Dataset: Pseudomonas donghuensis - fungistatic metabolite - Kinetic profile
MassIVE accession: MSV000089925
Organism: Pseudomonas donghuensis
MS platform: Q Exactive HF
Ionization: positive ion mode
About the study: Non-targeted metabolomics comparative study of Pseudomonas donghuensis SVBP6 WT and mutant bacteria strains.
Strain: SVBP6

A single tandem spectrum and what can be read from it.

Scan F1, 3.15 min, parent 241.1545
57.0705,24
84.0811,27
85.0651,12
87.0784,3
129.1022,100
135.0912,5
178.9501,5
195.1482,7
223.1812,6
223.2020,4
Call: C12H21N2O3+; most likely C12H20N2O3 as [M+H]+. No structure assigned. Class: Carboxylic acids and derivatives. Confidence 0.91.
Fragment ions: m/z 57.0705 C4H9+ (loss of C8H12N2O3); m/z 84.0811 C5H10N+ (loss of C7H11NO3); m/z 85.0651 C5H9O+ (loss of C7H12N2O2); m/z 129.1022 C6H13N2O+ (loss of C6H8O2); m/z 135.0912 C8H11N2+ (loss of C4H10O3)
Structure candidates for C12H20N2O3 [M+H]+, most likely first: CCC(C)C(=O)C(=O)NC1CCCCNC1=O (in silico): 13%; CC(=O)CCCC(=O)NC1CCCCNC1=O (in silico): 4%; CC(C)CC(=O)C(=O)NC1CCCCNC1=O (in silico): 3%; not listed: 80%
